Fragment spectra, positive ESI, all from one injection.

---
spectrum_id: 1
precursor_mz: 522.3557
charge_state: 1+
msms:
  60.0816: 7  # C3H10N+
  86.0971: 30  # C5H12N+
  125.0001: 21  # C2H6O4P+
  184.0734: 100  # C5H15NO4P+
Call: Lipid: LPC 18:1 (C26H52NO7P, [M+H]+). Energy setting: 27.5.

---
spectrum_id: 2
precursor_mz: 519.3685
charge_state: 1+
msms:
  55.0551: 34  # C4H7+
  67.0551: 100  # C5H7+
  69.0707: 22  # C5H9+
  71.0499: 49  # C4H7O+
  79.0550: 87  # C6H7+
  81.0706: 61  # C6H9+
  83.0499: 9  # C5H7O+
  83.0863: 20  # C6H11+
  91.0548: 47  # C7H7+
  93.0705: 80  # C7H9+
  95.0496: 10  # C6H7O+
  95.0861: 46  # C7H11+
  97.0654: 8  # C6H9O+
  97.1018: 8  # C7H13+
  105.0704: 28  # C8H9+
  107.0859: 30  # C8H11+
  109.1016: 54  # C8H13+
  117.0705: 10  # C9H9+
  119.0857: 30  # C9H11+
  121.1015: 44  # C9H13+
  131.0858: 11  # C10H11+
  133.1013: 11  # C10H13+
  135.1170: 29  # C10H15+
  137.0963: 20  # C9H13O+
  145.1011: 17  # C11H13+
  163.1119: 17  # C11H15O+
  475.3403: 18
  519.3691: 83  # C31H51O6+ precursor
Call: Composition C31H51O6+; not identified further. (p = 0.93). Energy setting: 27.5.

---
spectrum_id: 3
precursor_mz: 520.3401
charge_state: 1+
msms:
  60.0817: 17  # C3H10N+
  71.0738: 7
  86.0971: 54  # C5H12N+
  98.9846: 5  # H4O4P+
  104.1075: 100  # C5H14NO+
  125.0002: 30  # C2H6O4P+
  184.0735: 100  # C5H15NO4P+
  502.3293: 9  # C26H49NO6P+ (H2O lost)
  520.3402: 24  # C26H51NO7P+ precursor
Call: lysophosphatidylcholine; LPC 18:2; C26H50NO7P; [M+H]+. Energy setting: 27.5.

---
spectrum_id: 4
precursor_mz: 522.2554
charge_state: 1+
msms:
  67.0551: 7  # C5H7+
  69.0708: 8  # C5H9+
  79.0550: 7  # C6H7+
  81.0342: 6  # C5H5O+
  81.0705: 19  # C6H9+
  85.0291: 8  # C4H5O2+
  91.0546: 9  # C7H7+
  93.0705: 10  # C7H9+
  95.0862: 10  # C7H11+
  97.0653: 9  # C6H9O+
  105.0704: 22  # C8H9+
  107.0860: 10  # C8H11+
  119.0858: 23  # C9H11+
  121.1016: 9  # C9H13+
  123.1171: 18  # C9H15+
  127.0393: 7  # C6H7O3+
  137.0598: 11  # C8H9O2+
  159.1172: 10  # C12H15+
  161.1327: 100  # C12H17+
  165.0913: 20  # C10H13O2+
  203.1437: 13  # C14H19O+
  221.1537: 87  # C14H21O2+
  236.0713: 6  # C15H10NO2+
  239.1641: 62  # C14H23O3+
  308.0562: 8
  309.0636: 7
  406.1299: 7
  425.0751: 8
Call: Likely formula C23H36O12 ([M+NH4]+, ion C23H40NO12+). (p = 0.98). Energy setting: 27.5.

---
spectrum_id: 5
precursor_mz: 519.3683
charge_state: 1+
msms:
  55.0551: 61  # C4H7+
  57.0344: 31  # C3H5O+
  57.0708: 70  # C4H9+
  67.0550: 40  # C5H7+
  69.0707: 60  # C5H9+
  71.0863: 42  # C5H11+
  79.0549: 56  # C6H7+
  81.0342: 39  # C5H5O+
  81.0706: 46  # C6H9+
  83.0861: 50  # C6H11+
  91.0549: 100  # C7H7+
  93.0705: 42  # C7H9+
  95.0861: 46  # C7H11+
  97.1017: 35  # C7H13+
  105.0705: 53  # C8H9+
  107.0496: 27  # C7H7O+
  117.0702: 60  # C9H9+
  119.0859: 45  # C9H11+
  128.0624: 57  # C10H8+•
  129.0701: 86  # C10H9+
  143.0855: 72  # C11H11+
  147.0806: 33  # C10H11O+
  161.0963: 53  # C11H13O+
  171.0805: 51  # C12H11O+
  189.0913: 73  # C12H13O2+
  263.1281: 30  # C15H19O4+
  313.2736: 92  # C19H37O3+
  519.3673: 93  # C31H51O6+ precursor
Call: Composition C31H51O6+; not identified further. (p = 0.95). Energy setting: 27.5.

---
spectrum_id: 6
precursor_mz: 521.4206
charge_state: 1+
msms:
  55.0551: 20  # C4H7+
  57.0708: 8  # C4H9+
  67.0551: 100  # C5H7+
  69.0707: 21  # C5H9+
  79.0550: 44  # C6H7+
  81.0707: 83  # C6H9+
  83.0862: 25  # C6H11+
  85.0655: 9  # C5H9O+
  91.0548: 25  # C7H7+
  93.0705: 47  # C7H9+
  95.0861: 85  # C7H11+
  97.0655: 16  # C6H9O+
  97.1019: 9  # C7H13+
  105.0705: 17  # C8H9+
  107.0859: 34  # C8H11+
  109.1017: 28  # C8H13+
  111.0809: 18  # C7H11O+
  119.0859: 14  # C9H11+
  121.1016: 56  # C9H13+
  123.1173: 12  # C9H15+
  133.1014: 28  # C10H13+
  135.1170: 54  # C10H15+
  147.1169: 8  # C11H15+
  149.1325: 12  # C11H17+
  215.1796: 24  # C16H23+
  233.1898: 15  # C16H25O+
  235.2058: 12  # C16H27O+
  251.2009: 100  # C16H27O2+
Call: Composition C32H57O5+; not identified further. (p = 0.98). Energy setting: 27.5.

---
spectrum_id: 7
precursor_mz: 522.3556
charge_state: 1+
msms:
  60.0816: 17  # C3H10N+
  71.0737: 7
  86.0971: 50  # C5H12N+
  98.9845: 4  # H4O4P+
  104.1075: 89  # C5H14NO+
  105.0703: 7  # C8H9+
  125.0001: 29  # C2H6O4P+
  184.0735: 100  # C5H15NO4P+
  504.3446: 8  # C26H51NO6P+ (H2O lost)
  522.3551: 25  # C26H53NO7P+ precursor
Call: lysophosphatidylcholine; LPC 18:1; C26H52NO7P; [M+H]+. Energy setting: 27.5.

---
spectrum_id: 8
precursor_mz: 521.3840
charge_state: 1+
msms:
  55.0551: 18  # C4H7+
  57.0708: 27  # C4H9+
  67.0551: 48  # C5H7+
  69.0707: 15  # C5H9+
  71.0864: 19  # C5H11+
  79.0550: 34  # C6H7+
  81.0706: 47  # C6H9+
  83.0862: 20  # C6H11+
  85.1018: 10  # C6H13+
  91.0548: 16  # C7H7+
  93.0705: 43  # C7H9+
  95.0861: 71  # C7H11+
  97.1017: 8  # C7H13+
  105.0703: 11  # C8H9+
  107.0495: 8  # C7H7O+
  107.0860: 30  # C8H11+
  109.1017: 17  # C8H13+
  117.0701: 8  # C9H9+
  119.0858: 13  # C9H11+
  121.1015: 26  # C9H13+
  133.1014: 12  # C10H13+
  135.1169: 55  # C10H15+
  145.1013: 21  # C11H13+
  163.1119: 49  # C11H15O+
  181.1220: 11  # C11H17O2+
  227.1279: 100  # C12H19O4+
  251.2008: 29  # C16H27O2+
  521.3851: 60  # C31H53O6+ precursor
Call: Composition C31H53O6+; not identified further. (p = 0.99). Energy setting: 27.5.

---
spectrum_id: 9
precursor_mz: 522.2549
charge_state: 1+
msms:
  69.0343: 7  # C4H5O+
  69.9736: 5
  79.0549: 5  # C6H7+
  81.0342: 8  # C5H5O+
  81.0706: 19  # C6H9+
  85.0291: 16  # C4H5O2+
  87.0083: 8  # C3H3O3+
  91.0548: 7  # C7H7+
  93.0705: 16  # C7H9+
  95.0497: 5  # C6H7O+
  95.0861: 15  # C7H11+
  97.0290: 7  # C5H5O2+
  97.0654: 13  # C6H9O+
  105.0188: 5  # C3H5O4+
  105.0704: 35  # C8H9+
  107.0862: 9  # C8H11+
  109.0287: 7  # C6H5O2+
  119.0860: 20  # C9H11+
  127.0392: 10  # C6H7O3+
  133.1014: 19  # C10H13+
  145.0497: 5  # C6H9O4+
  149.1327: 7  # C11H17+
  155.1066: 4  # C9H15O2+
  159.1173: 5  # C12H15+
  161.1327: 50  # C12H17+
  203.1433: 8  # C14H19O+
  221.1539: 45  # C14H21O2+
  239.1644: 100  # C14H23O3+
Call: Likely formula C23H36O12 ([M+NH4]+, ion C23H40NO12+). (p = 0.98). Energy setting: 27.5.

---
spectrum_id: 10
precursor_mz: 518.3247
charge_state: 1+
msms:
  60.0816: 18  # C3H10N+
  71.0737: 8
  86.0971: 53  # C5H12N+
  93.0704: 4  # C7H9+
  98.9847: 4  # H4O4P+
  104.1074: 100  # C5H14NO+
  125.0000: 32  # C2H6O4P+
  184.0734: 98  # C5H15NO4P+
  500.3114: 7
  518.3229: 19  # C26H49NO7P+ precursor
Call: LPC 18:3, C26H48NO7P, [M+H]+; lysophosphatidylcholine by its class-specific fragments. Energy setting: 27.5.

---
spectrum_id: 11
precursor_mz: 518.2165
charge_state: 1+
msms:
  58.9958: 14  # C2H3S+
  67.0551: 6  # C5H7+
  76.0223: 85  # C2H6NS+
  79.0550: 11  # C6H7+
  81.0706: 8  # C6H9+
  84.0450: 13  # C4H6NO+
  91.0548: 23  # C7H7+
  93.0705: 11  # C7H9+
  105.0703: 35  # C8H9+
  107.0857: 8  # C8H11+
  116.0167: 20  # C4H6NOS+
  119.0858: 14  # C9H11+
  121.1016: 10  # C9H13+
  129.0702: 7  # C10H9+
  130.0500: 9  # C5H8NO3+
  131.0856: 30  # C10H11+
  133.1014: 16  # C10H13+
  142.0321: 8  # C6H8NOS+
  144.0114: 14  # C5H6NO2S+
  147.1165: 9  # C11H15+
  157.1012: 5  # C12H13+
  162.0221: 51  # C5H8NO3S+
  175.1119: 15  # C12H15O+
  179.0486: 100  # C5H11N2O3S+
  193.1225: 6  # C12H17O2+
  233.0591: 18  # C8H13N2O4S+
  308.0911: 45  # C10H18N3O6S+
  389.1729: 6
Call: Likely formula C22H35N3O9S ([M+H]+, ion C22H36N3O9S+). Class: Carboxylic acids and derivatives. (p = 0.90). Energy setting: 27.5.

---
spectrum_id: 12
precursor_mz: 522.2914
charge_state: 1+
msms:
  69.0706: 15  # C5H9+
  79.0549: 22  # C6H7+
  81.0706: 100  # C6H9+
  85.0290: 21  # C4H5O2+
  91.0548: 16  # C7H7+
  93.0705: 36  # C7H9+
  95.0861: 33  # C7H11+
  105.0188: 17  # C3H5O4+
  105.0704: 39  # C8H9+
  107.0859: 54  # C8H11+
  109.1016: 30  # C8H13+
  119.0859: 80  # C9H11+
  123.1170: 15  # C9H15+
  127.0394: 13  # C6H7O3+
  127.1120: 24  # C8H15O+
  133.1014: 33  # C10H13+
  135.1168: 88  # C10H15+
  137.0598: 24  # C8H9O2+
  143.1070: 14  # C8H15O2+
  147.1169: 22  # C11H15+
  161.0597: 27  # C10H9O2+
  161.1322: 15  # C12H17+
  203.1798: 54  # C15H23+
  221.1900: 42  # C15H25O+
  236.0703: 37  # C15H10NO2+
  280.0613: 13
  308.0558: 41
  406.1270: 18
Call: Composition C24H44NO11+; not identified further. (p = 0.95). Energy setting: 27.5.

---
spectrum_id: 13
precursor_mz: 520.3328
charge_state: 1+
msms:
  87.0447: 8  # C4H7O2+
  89.0603: 100  # C4H9O2+
  133.0860: 61  # C6H13O3+
  177.1123: 19  # C8H17O4+
  221.1378: 4
  503.3058: 7  # C22H47O12+ (NH3 lost)
Call: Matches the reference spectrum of undecaethylene glycol. Formula C22H46O12, ion [M+NH4]+, structure O(CCO)CCOCCOCCOCCOCCOCCOCCOCCOCCOCCO. Compound class: Organic oxygen compounds / Organooxygen compounds. Energy setting: 27.5.

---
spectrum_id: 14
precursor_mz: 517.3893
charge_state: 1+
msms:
  55.0551: 15  # C4H7+
  67.0551: 40  # C5H7+
  69.0708: 14  # C5H9+
  79.0549: 31  # C6H7+
  81.0706: 42  # C6H9+
  83.0863: 10  # C6H11+
  91.0548: 27  # C7H7+
  93.0705: 31  # C7H9+
  95.0861: 34  # C7H11+
  105.0704: 31  # C8H9+
  107.0860: 23  # C8H11+
  109.1015: 15  # C8H13+
  117.0703: 10  # C9H9+
  119.0860: 26  # C9H11+
  121.1015: 19  # C9H13+
  131.0858: 18  # C10H11+
  133.1015: 20  # C10H13+
  135.1172: 10  # C10H15+
  145.1014: 19  # C11H13+
  147.1169: 18  # C11H15+
  159.1170: 14  # C12H15+
  161.1325: 9  # C12H17+
  173.1326: 11  # C13H17+
  187.1484: 7  # C14H19+
  425.3428: 12  # C29H45O2+ (C3H8O3 lost)
  443.3539: 7  # C29H47O3+ (C3H6O2 lost)
  499.3830: 20
  517.3904: 100  # C32H53O5+ precursor
Call: Composition C32H53O5+; not identified further. (p = 0.98). Energy setting: 27.5.

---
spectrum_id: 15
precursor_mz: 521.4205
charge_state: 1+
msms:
  55.0552: 19  # C4H7+
  67.0551: 89  # C5H7+
  69.0707: 20  # C5H9+
  79.0549: 46  # C6H7+
  81.0706: 84  # C6H9+
  83.0862: 22  # C6H11+
  91.0548: 23  # C7H7+
  93.0705: 56  # C7H9+
  95.0861: 85  # C7H11+
  97.0654: 15  # C6H9O+
  97.1016: 8  # C7H13+
  105.0705: 15  # C8H9+
  107.0860: 30  # C8H11+
  109.1016: 31  # C8H13+
  111.0809: 18  # C7H11O+
  119.0860: 12  # C9H11+
  121.1015: 70  # C9H13+
  123.1171: 12  # C9H15+
  133.1013: 27  # C10H13+
  135.1170: 60  # C10H15+
  145.1015: 8  # C11H13+
  149.1328: 11  # C11H17+
  151.1118: 7  # C10H15O+
  215.1796: 29  # C16H23+
  233.1902: 16  # C16H25O+
  235.2057: 14  # C16H27O+
  251.2008: 100  # C16H27O2+
  269.2105: 7
Call: Composition C32H57O5+; not identified further. (p = 0.98). Energy setting: 27.5.

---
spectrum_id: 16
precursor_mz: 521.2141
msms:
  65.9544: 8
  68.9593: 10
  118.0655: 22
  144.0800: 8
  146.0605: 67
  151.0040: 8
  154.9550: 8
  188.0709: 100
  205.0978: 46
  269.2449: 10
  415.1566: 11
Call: Unassigned. Energy setting: 27.5.

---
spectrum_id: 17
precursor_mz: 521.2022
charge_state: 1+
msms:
  103.0547: 55  # C8H7+
  131.0494: 100  # C9H7O+
  137.0600: 5  # C8H9O2+
  161.0601: 9  # C10H9O2+
  163.0755: 25  # C10H11O2+
Call: Composition C26H33O11+; not identified further. (p = 1.00). Energy setting: 27.5.

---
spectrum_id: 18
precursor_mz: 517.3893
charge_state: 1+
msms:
  55.0551: 15  # C4H7+
  67.0551: 40  # C5H7+
  69.0708: 14  # C5H9+
  79.0549: 31  # C6H7+
  81.0706: 42  # C6H9+
  83.0863: 10  # C6H11+
  91.0548: 27  # C7H7+
  93.0705: 31  # C7H9+
  95.0861: 34  # C7H11+
  105.0704: 31  # C8H9+
  107.0860: 23  # C8H11+
  109.1015: 15  # C8H13+
  117.0703: 10  # C9H9+
  119.0860: 26  # C9H11+
  121.1015: 19  # C9H13+
  131.0858: 18  # C10H11+
  133.1015: 20  # C10H13+
  135.1172: 10  # C10H15+
  145.1014: 19  # C11H13+
  147.1169: 18  # C11H15+
  159.1170: 14  # C12H15+
  161.1325: 9  # C12H17+
  173.1326: 11  # C13H17+
  187.1484: 7  # C14H19+
  425.3428: 12  # C29H45O2+ (C3H8O3 lost)
  443.3539: 7  # C29H47O3+ (C3H6O2 lost)
  499.3830: 20
  517.3904: 100  # C32H53O5+ precursor
Call: Composition C32H53O5+; not identified further. (p = 0.98). Energy setting: 27.5.

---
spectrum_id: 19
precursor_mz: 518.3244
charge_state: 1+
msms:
  60.0817: 6  # C3H10N+
  86.0971: 30  # C5H12N+
  125.0001: 21  # C2H6O4P+
  184.0735: 100  # C5H15NO4P+
Call: Level 3: LPC 18:3 | C26H48NO7P | [M+H]+. Energy setting: 27.5.

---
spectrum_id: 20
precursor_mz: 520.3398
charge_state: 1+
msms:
  60.0816: 7  # C3H10N+
  86.0970: 31  # C5H12N+
  125.0000: 21  # C2H6O4P+
  184.0734: 100  # C5H15NO4P+
Call: Lipid: LPC 18:2 (C26H50NO7P, [M+H]+). Energy setting: 27.5.

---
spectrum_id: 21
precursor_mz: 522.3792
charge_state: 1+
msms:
  58.0660: 16  # C3H8N+
  59.0738: 4
  60.0816: 10
  67.0550: 4  # C5H7+
  86.0970: 31
  91.0548: 4  # C7H7+
  105.0703: 8  # C8H9+
  125.0000: 20
  184.0734: 100
  236.1492: 31  # C10H22NO5+
  504.3681: 8  # C30H50NO5+ (H2O lost)
  522.3793: 37  # C30H52NO6+ precursor
Call: lyso-DGTS or lyso-DGTA betaine lipid; LDGTS 20:4; C30H51NO6; [M+H]+. Energy setting: 27.5.

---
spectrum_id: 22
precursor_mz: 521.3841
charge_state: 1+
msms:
  55.0551: 30  # C4H7+
  57.0708: 52  # C4H9+
  67.0551: 73  # C5H7+
  69.0706: 24  # C5H9+
  71.0863: 36  # C5H11+
  79.0550: 42  # C6H7+
  81.0341: 13  # C5H5O+
  81.0706: 84  # C6H9+
  83.0498: 14  # C5H7O+
  83.0862: 33  # C6H11+
  85.1018: 20  # C6H13+
  91.0549: 29  # C7H7+
  93.0705: 53  # C7H9+
  95.0861: 83  # C7H11+
  105.0703: 19  # C8H9+
  107.0859: 27  # C8H11+
  109.1016: 33  # C8H13+
  119.0858: 15  # C9H11+
  121.1015: 44  # C9H13+
  123.1171: 13  # C9H15+
  133.1014: 17  # C10H13+
  135.1169: 44  # C10H15+
  145.1014: 19  # C11H13+
  163.1119: 28  # C11H15O+
  215.1798: 17  # C16H23+
  239.2370: 12  # C16H31O+
  251.2007: 52  # C16H27O2+
  521.3844: 100  # C31H53O6+ precursor
Call: Composition C31H53O6+; not identified further. (p = 0.99). Energy setting: 27.5.

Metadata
Study organism: Adiantum capillus-veneris
Mass spectrometer: Q Exactive
Title: Reference metabolome of Adiantum capillus-veneris, several tissues, redundant spectra removed
